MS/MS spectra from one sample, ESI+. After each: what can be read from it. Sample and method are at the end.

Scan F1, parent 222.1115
1) 58.0652=536 "C3H8N+"
2) 62.0601=81 "C2H8NO+"
3) 67.0541=70 "C5H7+"
4) 69.0333=60 "C4H5O+"
5) 81.0697=154 "C6H9+"
6) 91.0539=96 "C7H7+"
7) 95.0852=126 "C7H11+"
8) 102.0911=375 "C5H12NO+"
9) 107.0850=72 "C8H11+"
10) 111.0437=218 "C6H7O2+"
11) 119.0488=319 "C8H7O+"
12) 119.0852=69 "C9H11+"
13) 123.1164=237 "C9H15+"
14) 135.0435=131 "C8H7O2+"
15) 135.0799=96 "C9H11O+"
16) 145.0637=63 "C10H9O+"
17) 147.0436=451 "C9H7O2+"
18) 147.0802=68 "C10H11O+"
19) 149.0228=409 "C8H5O3+"
20) 149.0596=96 "C9H9O2+"
21) 157.9734=67
22) 163.0383=98 "C9H7O3+"
23) 163.0745=95 "C10H11O2+"
24) 175.0749=129 "C11H11O2+"
25) 175.1111=74
26) 177.0539=68 "C10H9O3+"
27) 177.0891=93
28) 177.1259=66
29) 178.1223=344 "C11H16NO+"
30) 180.1006=70 "C10H14NO2+"
31) 181.0849=331 "C10H13O3+"
32) 199.9962=95
33) 203.0691=88
34) 205.0474=65
35) 205.0844=206 "C12H13O3+"
36) 222.1115=999 "precursor"
ID: Composition C12H16NO3+; not identified further. (p = 1.00). Retention time: 2.1 min.

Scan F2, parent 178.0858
1) 58.0652=46 "C3H8N+"
2) 91.0539=29
3) 105.0697=20
4) 106.0649=23
5) 118.0648=70 "C8H8N+"
6) 119.0488=120 "C8H7O+"
7) 132.0441=153 "C8H6NO+"
8) 132.0804=321 "C9H10N+"
9) 133.0643=34
10) 142.0647=32
11) 150.0910=55 "C9H12NO+"
12) 160.0397=32
13) 160.0752=999 "C10H10NO+"
14) 161.0591=50 "C10H9O2+"
15) 161.0786=69
16) 178.0855=243 "precursor"
ID: Composition C10H12NO2+; not identified further. (p = 1.00). Retention time: 1.8 min.

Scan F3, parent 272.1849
1) 58.0653=999 "C3H8N+"
2) 81.0697=84 "C6H9+"
3) 84.0805=68 "C5H10N+"
4) 95.0852=29
5) 115.0386=54 "C5H7O3+"
6) 123.1164=293 "C9H15+"
7) 133.0494=21
8) 140.1429=99 "C9H18N+"
9) 255.0644=22
10) 258.0515=28
11) 272.1849=906 "precursor"
ID: C14H26NO4+; most likely C14H25NO4 as [M+H]+. No structure assigned. (p = 0.97). Retention time: 2.3 min.
Candidates for C14H25NO4 [M+H]+, with the chance of each: COC(=O)CCC(=O)OC1CC(C)(C)NC(C)(C)C1 (0.25); CC1(C)CC(OC(=O)CCCC(=O)O)CC(C)(C)N1 (0.23); CC(CC(=O)OC1CC(C)(C)NC(C)(C)C1)C(=O)O (0.04); something else (0.48)

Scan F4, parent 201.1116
1) 57.0700=46 "C4H9+"
2) 62.0601=90
3) 67.0542=81 "C5H7+"
4) 79.0540=180 "C6H7+"
5) 81.0697=131 "C6H9+"
6) 91.0539=54 "C7H7+"
7) 93.0697=247 "C7H9+"
8) 95.0853=95 "C7H11+"
9) 97.0646=74 "C6H9O+"
10) 102.0911=39
11) 109.0645=47 "C7H9O+"
12) 109.1009=164 "C8H13+"
13) 115.9788=39
14) 119.0853=227 "C9H11+"
15) 121.0645=69 "C8H9O+"
16) 121.1008=158 "C9H13+"
17) 123.0438=62 "C7H7O2+"
18) 123.0799=60 "C8H11O+"
19) 127.0275=43
20) 128.9502=40
21) 131.9739=130
22) 137.0958=255 "C9H13O+"
23) 139.1113=63 "C9H15O+"
24) 144.0538=47
25) 146.9607=40
26) 147.0800=307 "C10H11O+"
27) 149.9843=80
28) 153.0906=40
29) 154.0947=40
30) 155.0962=90
31) 159.9692=62
32) 165.0906=999 "C10H13O2+"
33) 166.0939=62
34) 177.9796=70
35) 183.1017=539 "C10H15O3+"
36) 201.1108=373 "precursor"
ID: Composition C10H17O4+; not identified further. (p = 1.00). Retention time: 1.7 min.

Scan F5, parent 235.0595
1) 81.0697=20
2) 161.0596=22
3) 161.0957=81
4) 165.0543=28
5) 173.0540=28
6) 174.0671=49
7) 175.0749=128
8) 175.1106=21
9) 185.0591=65
10) 188.0699=75
11) 189.0541=486 "C11H9O3+"
12) 189.0900=162
13) 190.0593=27
14) 190.0848=76
15) 191.0697=180 "C11H11O3+"
16) 193.0490=399 "C10H9O4+"
17) 193.1379=30
18) 202.1073=22
19) 207.0645=60 "C11H11O4+"
20) 216.1013=24
21) 217.0490=999 "C12H9O4+"
22) 217.0835=406
23) 218.0524=66
24) 218.0875=28
25) 235.0594=215 "precursor"
ID: C12H11O5+; most likely C12H10O5 as [M+H]+. No structure assigned. (p = 0.91). Retention time: 2.3 min.
Candidates for C12H10O5 [M+H]+, with the chance of each: Cc1cc(=O)c2c(CC(=O)O)cc(O)cc2o1 (0.12); Anhydrobrazilic Acid, COc1ccc2c(=O)c(CC(=O)O)coc2c1 (0.08); 6-acetyl-5,7-dihydroxy-2-methylchromen-4-one, CC(=O)c1c(O)cc2oc(C)cc(=O)c2c1O (0.04); something else (0.76)

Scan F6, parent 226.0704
1) 71.0127=25
2) 81.0696=21
3) 89.0230=62 "C3H5O3+"
4) 93.0697=22
5) 95.0853=23
6) 110.0597=999 "C6H8NO+"
7) 111.0630=28
8) 120.0440=38
9) 125.0706=27
10) 136.0390=37
11) 139.0750=23
12) 146.0598=27
13) 149.0229=124 "C8H5O3+"
14) 151.0723=521
15) 161.9694=24
16) 162.0067=22
17) 163.0723=95
18) 163.1115=22
19) 165.0879=661
20) 167.0698=70 "C9H11O3+"
21) 172.0387=820 "C10H6NO2+"
22) 173.0419=43
23) 180.0650=87 "C9H10NO3+"
24) 184.0963=50
25) 190.0493=736 "C10H8NO3+"
26) 191.0529=49
27) 195.0984=145
28) 197.1138=30
29) 207.0635=23
30) 207.0948=23
31) 208.0598=522 "C10H10NO4+"
32) 209.0437=72 "C10H9O5+"
33) 209.0632=26
34) 209.1163=37
35) 221.0111=40
36) 226.0703=88 "precursor"
ID: C10H12NO5+; most likely C10H11NO5 as [M+H]+. No structure assigned. (p = 0.99). Retention time: 1.7 min.
Candidates for C10H11NO5 [M+H]+, with the chance of each: O=C(O)CC(O)C(=O)Nc1ccccc1O (in silico) (0.07); O=C(CC(O)C(=O)O)Nc1ccccc1O (in silico) (0.03); something else (0.90)

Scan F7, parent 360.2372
1) 73.0283=55 "C3H5O2+"
2) 74.0962=32
3) 76.0755=94 "C3H10NO+"
4) 81.0696=119 "C6H9+"
5) 84.0805=52 "C5H10N+"
6) 95.0852=39
7) 109.1010=33
8) 116.1067=999 "C6H14NO+"
9) 117.1100=35
10) 123.1164=287 "C9H15+"
11) 142.1221=46 "C8H16NO+"
12) 145.0492=52 "C6H9O4+"
13) 146.0977=58
14) 159.0643=44 "C7H11O4+"
15) 176.0909=32
16) 216.1225=175 "C10H18NO4+"
17) 278.0490=38
18) 360.2372=329 "precursor"
ID: C18H34NO6+; most likely C18H33NO6 as [M+H]+. No structure assigned. (p = 0.94). Retention time: 2.1 min.

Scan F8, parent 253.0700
1) 69.0698=40
2) 81.0697=41 "C6H9+"
3) 85.0282=87 "C4H5O2+"
4) 95.0853=43
5) 104.0341=64
6) 107.0489=87 "C7H7O+"
7) 120.0804=82
8) 121.0646=35
9) 123.0436=103 "C7H7O2+"
10) 123.1165=34
11) 131.0494=33
12) 146.0960=235
13) 147.1001=35
14) 165.0540=63 "C9H9O3+"
15) 167.0334=85 "C8H7O4+"
16) 189.0542=396 "C11H9O3+"
17) 190.0576=34
18) 191.1063=35
19) 192.0635=41
20) 192.1013=461
21) 193.0491=999 "C10H9O4+"
22) 193.1045=93
23) 194.0525=69
24) 195.0282=58 "C9H7O5+"
25) 206.1170=314
26) 207.1013=32
27) 207.1200=59
28) 209.1166=63
29) 212.1276=62
30) 217.0490=974 "C12H9O4+"
31) 218.0524=59
32) 220.0728=33
33) 235.0594=548 "C12H11O5+"
34) 235.0958=419
35) 236.0627=38
36) 248.0815=33
ID: C12H13O6+; most likely C12H12O6 as [M+H]+. No structure assigned. (p = 0.94). Retention time: 2.4 min.

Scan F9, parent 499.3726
1) 84.0806=95 "C5H10N+"
2) 116.1067=999 "C6H14NO+"
3) 123.1161=65 "C9H15+"
4) 142.1220=72 "C8H16NO+"
5) 184.1690=222 "C11H22NO+"
6) 198.1839=58 "C12H24NO+"
7) 202.1066=73 "C9H16NO4+"
8) 302.1948=60 "C15H28NO5+"
9) 324.2167=29
10) 399.2847=61 "C21H39N2O5+"
11) 499.3725=639 "precursor"
ID: C27H51N2O6+; most likely C27H50N2O6 as [M+H]+. No structure assigned. (p = 0.93). Retention time: 2.1 min.

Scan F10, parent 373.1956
1) 51.9339=23
2) 55.0546=30 "C4H7+"
3) 72.0806=56 "C4H10N+"
4) 77.9738=26
5) 84.0804=239 "C5H10N+"
6) 90.9766=96
7) 96.0809=41 "C6H10N+"
8) 101.0591=41 "C5H9O2+"
9) 111.0436=28
10) 121.0642=44 "C8H9O+"
11) 124.0753=43 "C7H10NO+"
12) 128.1059=34 "C7H14NO+"
13) 129.0545=35 "C6H9O3+"
14) 147.0648=106 "C6H11O4+"
15) 156.1015=51 "C8H14NO2+"
16) 168.1014=31 "C9H14NO2+"
17) 179.1536=111 "C11H19N2+"
18) 181.9427=24
19) 200.1267=28
20) 207.1488=33 "C12H19N2O+"
21) 210.1115=156 "C11H16NO3+"
22) 218.1378=97 "C10H20NO4+"
23) 225.1592=444 "C12H21N2O2+"
24) 228.1225=387 "C11H18NO4+"
25) 246.1329=756 "C11H20NO5+"
26) 253.1538=188 "C13H21N2O3+"
27) 265.1540=161 "C14H21N2O3+"
28) 327.1904=710 "C16H27N2O5+"
29) 328.1939=52
30) 345.2013=625 "C16H29N2O6+"
31) 346.2041=57
32) 355.1848=173 "C17H27N2O6+"
33) 373.1955=999 "precursor"
ID: Composition C17H29N2O7+; not identified further. (p = 0.99). Retention time: 2.1 min.

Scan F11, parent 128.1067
1) 55.0543=45 "C4H7+"
2) 60.0445=51 "C2H6NO+"
3) 69.0698=162 "C5H9+"
4) 81.0696=21
5) 82.0649=193 "C5H8N+"
6) 83.0488=32
7) 83.0853=47 "C6H11+"
8) 84.0442=31
9) 85.0282=35
10) 86.0961=999 "C5H12N+"
11) 87.0995=44
12) 100.0754=48 "C5H10NO+"
13) 110.0597=56
14) 111.0435=23
15) 128.1066=261 "precursor"
ID: Composition C7H14NO+; not identified further. (p = 1.00). Retention time: 2.3 min.
Candidates, with the chance of each: 3-Amino-5-methylhexanoic acid, CC(C)CC(N)CC(=O)O as [M+H-H2O]+ (0.24); 4-butylazetidin-2-one, CCCCC1CC(=O)N1 as [M+H]+ (0.05); 3-Amino-4-methylhexanoic acid, CCC(C)C(N)CC(=O)O as [M+H-H2O]+ (0.04); 4-(2-methylpropyl)azetidin-2-one, CC(C)CC1CC(=O)N1 as [M+H]+ (0.03); something else (0.64)

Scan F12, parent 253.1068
1) 55.0545=33
2) 57.0701=67 "C4H9+"
3) 67.0542=61 "C5H7+"
4) 69.0698=96 "C5H9+"
5) 81.0696=117 "C6H9+"
6) 83.0855=65 "C6H11+"
7) 90.9765=51
8) 93.0699=57 "C7H9+"
9) 95.0851=125 "C7H11+"
10) 97.0650=50 "C6H9O+"
11) 107.0851=53 "C8H11+"
12) 109.1010=77 "C8H13+"
13) 119.0857=54 "C9H11+"
14) 121.1008=55 "C9H13+"
15) 133.1010=63 "C10H13+"
16) 137.0591=45 "C8H9O2+"
17) 147.1167=32
18) 175.0751=62 "C11H11O2+"
19) 189.0904=71 "C12H13O2+"
20) 190.0852=130
21) 191.1057=121 "C12H15O2+"
22) 193.0483=94 "C10H9O4+"
23) 193.0854=52 "C11H13O3+"
24) 207.1017=88 "C12H15O3+"
25) 208.0966=53
26) 209.0184=160
27) 209.1161=136 "C12H17O3+"
28) 212.1280=104
29) 217.0858=72 "C13H13O3+"
30) 218.0805=348
31) 220.0724=83
32) 235.0957=999 "C13H15O4+"
33) 235.1335=37
34) 235.1696=63
35) 236.0984=67
36) 253.1070=105 "precursor"
ID: C13H17O5+; most likely C13H16O5 as [M+H]+. No structure assigned. (p = 0.95). Retention time: 1.9 min.

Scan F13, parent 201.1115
1) 57.0700=127 "C4H9+"
2) 67.0542=147 "C5H7+"
3) 79.0541=310 "C6H7+"
4) 81.0697=228 "C6H9+"
5) 93.0696=315 "C7H9+"
6) 95.0853=190 "C7H11+"
7) 97.0645=107 "C6H9O+"
8) 102.0910=135
9) 109.1009=250 "C8H13+"
10) 115.9789=168
11) 119.0853=320 "C9H11+"
12) 121.1008=222 "C9H13+"
13) 123.0438=90 "C7H7O2+"
14) 123.0800=143 "C8H11O+"
15) 127.0275=117
16) 128.9504=128
17) 129.9520=93
18) 131.9739=524
19) 133.9897=103
20) 137.0958=392 "C9H13O+"
21) 141.0432=110
22) 144.0541=137
23) 146.9609=141
24) 147.0801=296 "C10H11O+"
25) 147.9613=103
26) 149.9845=283
27) 154.0944=105
28) 155.0810=103
29) 155.0957=266
30) 155.1063=267 "C9H15O2+"
31) 158.0807=97
32) 159.9690=198
33) 165.0905=999 "C10H13O2+"
34) 177.9795=265
35) 183.1022=577
36) 201.1122=401 "precursor"
ID: C10H17O4+; most likely C10H16O4 as [M+H]+. No structure assigned. (p = 0.90). Retention time: 2.3 min.

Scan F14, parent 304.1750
1) 55.0544=32
2) 69.0334=42 "C4H5O+"
3) 72.0807=473
4) 113.0594=999 "C6H9O2+"
5) 114.0628=31
6) 127.0860=24
7) 130.0645=31
8) 132.0806=35
9) 144.0803=53
10) 146.0596=37
11) 159.0913=144
12) 163.0722=38
13) 170.0599=24
14) 188.0702=463 "C11H10NO2+"
15) 189.0737=24
16) 205.0967=285
17) 244.0593=22
18) 253.8804=22
19) 258.0629=33
20) 287.0543=41
21) 287.1379=56
ID: Composition C14H26NO6+; not identified further. (p = 0.91). Retention time: 2.5 min.

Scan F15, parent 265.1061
1) 55.0544=90 "C4H7+"
2) 57.0701=104 "C4H9+"
3) 67.0543=123 "C5H7+"
4) 69.0697=202 "C5H9+"
5) 71.0853=62 "C5H11+"
6) 81.0697=277 "C6H9+"
7) 83.0489=179 "C5H7O+"
8) 83.0853=108 "C6H11+"
9) 93.0695=94 "C7H9+"
10) 95.0853=235 "C7H11+"
11) 97.1010=94 "C7H13+"
12) 102.0910=291
13) 107.0851=96 "C8H11+"
14) 109.1010=107 "C8H13+"
15) 121.1009=156 "C9H13+"
16) 123.1164=193
17) 131.0851=67 "C10H11+"
18) 135.1164=86 "C10H15+"
19) 139.0386=430 "C7H7O3+"
20) 139.0750=114 "C8H11O2+"
21) 146.1169=106
22) 149.1317=69 "C11H17+"
23) 167.0695=97 "C9H11O3+"
24) 168.0776=999 "C9H12O3+•"
25) 175.0751=66 "C11H11O2+"
26) 191.0699=151 "C11H11O3+"
27) 191.1062=88 "C12H15O2+"
28) 203.0701=105 "C12H11O3+"
29) 203.1061=484 "C13H15O2+"
30) 219.0644=219 "C12H11O4+"
31) 246.2286=80
32) 247.0594=193
33) 247.0950=186 "C14H15O4+"
34) 247.2422=125
35) 248.1013=76
36) 265.1062=899 "precursor"
ID: Best ion formula, uncertain: C14H17O5+. (p = 0.85). Retention time: 2.5 min.

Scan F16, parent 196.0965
1) 67.0177=23 "C4H3O+"
2) 67.0542=12 "C5H7+"
3) 69.0698=34 "C5H9+"
4) 72.9369=14
5) 79.0540=14 "C6H7+"
6) 81.0697=113 "C6H9+"
7) 84.0806=14 "C5H10N+"
8) 93.0696=14 "C7H9+"
9) 95.0852=20 "C7H11+"
10) 105.0697=26 "C8H9+"
11) 107.0852=13 "C8H11+"
12) 109.0645=118 "C7H9O+"
13) 112.0754=54 "C6H10NO+"
14) 113.9634=89
15) 122.0961=46 "C8H12N+"
16) 123.0437=13 "C7H7O2+"
17) 123.0801=17 "C8H11O+"
18) 128.0339=32 "C5H6NO3+"
19) 131.9739=62
20) 133.0646=37 "C9H9O+"
21) 136.0390=61 "C7H6NO2+"
22) 137.0594=275 "C8H9O2+"
23) 140.0338=45 "C6H6NO3+"
24) 150.0909=80 "C9H12NO+"
25) 151.0750=51 "C9H11O2+"
26) 153.0904=20 "C9H13O2+"
27) 154.0491=33 "C7H8NO3+"
28) 154.0855=20 "C8H12NO2+"
29) 161.0589=12 "C10H9O2+"
30) 165.0878=49
31) 178.0505=20
32) 178.0857=289 "C10H12NO2+"
33) 179.0697=34 "C10H11O3+"
34) 179.0888=14
35) 181.0729=11
36) 196.0963=999 "precursor"
ID: Composition C10H14NO3+; not identified further. (p = 0.99). Retention time: 1.8 min.

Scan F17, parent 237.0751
1) 69.0697=26
2) 79.0540=158 "C6H7+"
3) 81.0333=38
4) 97.0645=38
5) 121.0645=33
6) 131.0489=41 "C9H7O+"
7) 135.0434=21
8) 135.0802=24
9) 139.0386=24
10) 141.0179=28
11) 145.0644=58 "C10H9O+"
12) 149.0592=66 "C9H9O2+"
13) 150.0908=29
14) 151.0385=172 "C8H7O3+"
15) 153.0541=23
16) 159.0437=23
17) 163.0750=40 "C10H11O2+"
18) 173.0593=138 "C11H9O2+"
19) 175.0389=39
20) 175.1116=20
21) 177.0178=104 "C9H5O4+"
22) 177.0540=76 "C10H9O3+"
23) 191.0697=138 "C11H11O3+"
24) 192.1014=24
25) 201.0539=89 "C12H9O3+"
26) 218.0876=26
27) 219.0646=999 "C12H11O4+"
28) 220.0681=58
29) 237.0750=629 "precursor"
ID: Composition C12H13O5+; not identified further. (p = 1.00). Retention time: 2.2 min.

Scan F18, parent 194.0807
1) 67.0176=73 "C4H3O+"
2) 69.0698=120 "C5H9+"
3) 72.9369=54
4) 79.0540=54 "C6H7+"
5) 81.0697=394 "C6H9+"
6) 84.0805=43
7) 91.0539=42 "C7H7+"
8) 93.0697=57 "C7H9+"
9) 95.0489=43 "C6H7O+"
10) 95.0852=67 "C7H11+"
11) 105.0696=90 "C8H9+"
12) 107.0852=53 "C8H11+"
13) 109.0645=395 "C7H9O+"
14) 112.0754=172 "C6H10NO+"
15) 113.9633=360
16) 122.0960=153 "C8H12N+"
17) 123.0438=45 "C7H7O2+"
18) 123.0801=55 "C8H11O+"
19) 128.0339=102 "C5H6NO3+"
20) 131.9739=239
21) 133.0644=138 "C9H9O+"
22) 136.0389=163 "C7H6NO2+"
23) 137.0594=999 "C8H9O2+"
24) 140.0338=126 "C6H6NO3+"
25) 150.0909=261 "C9H12NO+"
26) 151.0750=165 "C9H11O2+"
27) 153.0538=41 "C8H9O3+"
28) 153.0904=65
29) 154.0492=103 "C7H8NO3+"
30) 154.0855=83
31) 161.0593=47
32) 165.0877=81
33) 178.0509=38
34) 178.0857=918
35) 179.0697=112
36) 179.0888=63
ID: Composition C10H12NO3+; not identified further. (p = 0.96). Retention time: 2.1 min.

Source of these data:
Sample origin: Alternaria
Instrument: Q Exactive
Run details: material: fungal culture extract; time: 3 weeks; method: C18 reverse phase, positive ESI, Q Exactive; extract: ethyl acetate
Study: Chemical and Genetic Fungal Diversity
